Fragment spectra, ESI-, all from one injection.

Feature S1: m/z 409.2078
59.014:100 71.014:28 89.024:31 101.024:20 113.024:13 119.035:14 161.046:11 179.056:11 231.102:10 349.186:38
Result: The ion is C18H33O10-. Collision energy 27.5.
Peaks:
- m/z 59.014 C2H3O2-
- m/z 71.014 C3H3O2-
- m/z 89.024 C3H5O3-
- m/z 101.024 C4H5O3-
- m/z 113.024 C5H5O3-
- m/z 119.035 C4H7O4-
- m/z 161.046 C6H9O5-
- m/z 179.056 C6H11O6-

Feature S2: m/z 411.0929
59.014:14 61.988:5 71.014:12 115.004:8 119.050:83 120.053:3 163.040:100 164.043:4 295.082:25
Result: C18H19O11-; most likely C18H20O11 as [M-H]-. No structure assigned. Collision energy 27.5.
Peaks:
- m/z 59.014 C2H3O2-
- m/z 71.014 C3H3O2-
- m/z 115.004 C4H3O4-
- m/z 119.050 C8H7O-
- m/z 163.040 C9H7O3-
Candidates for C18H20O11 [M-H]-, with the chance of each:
- 0.12 O=C(O)CC(OC(=O)C=Cc1ccc(OC2OCC(O)C(O)C2O)cc1)C(=O)O (in silico)
- 0.88 none of these

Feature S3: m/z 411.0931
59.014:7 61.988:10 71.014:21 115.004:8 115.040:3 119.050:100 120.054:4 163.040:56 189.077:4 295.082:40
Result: C18H19O11-; most likely C18H20O11 as [M-H]-. No structure assigned. Collision energy 27.5.
Peaks:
- m/z 59.014 C2H3O2-
- m/z 71.014 C3H3O2-
- m/z 115.004 C4H3O4-
- m/z 119.050 C8H7O-
- m/z 163.040 C9H7O3-
Candidates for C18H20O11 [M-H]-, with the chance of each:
- 0.12 O=C(O)CC(OC(=O)C=Cc1ccc(OC2OCC(O)C(O)C2O)cc1)C(=O)O (in silico)
- 0.88 none of these

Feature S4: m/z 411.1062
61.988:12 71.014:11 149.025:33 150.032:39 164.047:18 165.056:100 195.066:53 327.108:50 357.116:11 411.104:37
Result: The ion is C16H24ClO10-. Collision energy 27.5.
Peaks:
- m/z 71.014 C3H3O2-
- m/z 149.025 C8H5O3-
- m/z 150.032 C8H6O3-•
- m/z 165.056 C9H9O3-
- m/z 195.066 C10H11O4-
- m/z 411.104 C16H24ClO10- (precursor)

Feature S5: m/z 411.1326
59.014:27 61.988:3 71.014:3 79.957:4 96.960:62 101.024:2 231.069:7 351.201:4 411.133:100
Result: C16H27O10S-; most likely C16H28O10S as [M-H]-. No structure assigned. Collision energy 27.5.
Peaks:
- m/z 59.014 C2H3O2-
- m/z 71.014 C3H3O2-
- m/z 96.960 HO4S-
- m/z 411.133 C16H27O10S- (precursor)

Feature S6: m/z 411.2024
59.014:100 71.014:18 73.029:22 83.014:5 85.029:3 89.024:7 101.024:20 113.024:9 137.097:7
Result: C21H31O8-; most likely C21H32O8 as [M-H]-. No structure assigned. Collision energy 27.5.
Peaks:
- m/z 59.014 C2H3O2-
- m/z 71.014 C3H3O2-
- m/z 73.029 C3H5O2-
- m/z 83.014 C4H3O2-
- m/z 89.024 C3H5O3-
- m/z 101.024 C4H5O3-
- m/z 113.024 C5H5O3-
- m/z 137.097 C9H13O-
Candidates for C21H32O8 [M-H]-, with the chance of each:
- 0.29 CC(=O)OCC1OC(OC(C)C=CC2C(C)=CC(=O)CC2(C)C)C(O)C(O)C1O
- 0.03 CC(=O)OC1C(OC(C)C=CC2C(C)=CC(=O)CC2(C)C)OC(CO)C(O)C1O (in silico)
- 0.68 none of these

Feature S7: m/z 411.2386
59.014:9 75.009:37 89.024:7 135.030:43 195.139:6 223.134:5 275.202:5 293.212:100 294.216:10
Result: The ion is C22H35O7-. Collision energy 27.5.
Peaks:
- m/z 59.014 C2H3O2-
- m/z 75.009 C2H3O3-
- m/z 89.024 C3H5O3-
- m/z 135.030 C4H7O5-
- m/z 195.139 C12H19O2-
- m/z 223.134 C13H19O3- (C9H16O4 lost)
- m/z 275.202 C18H27O2- (C4H8O5 lost)
- m/z 293.212 C18H29O3- (C4H6O4 lost)

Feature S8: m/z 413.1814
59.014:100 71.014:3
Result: The ion is C20H29O9-. Collision energy 27.5.
Peaks:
- m/z 59.014 C2H3O2-

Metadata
Organism listed for the study: Boehmeria nivea
Mass spectrometer: Q Exactive
Study: Reference metabolome of Boehmeria nivea, several tissues, redundant spectra removed
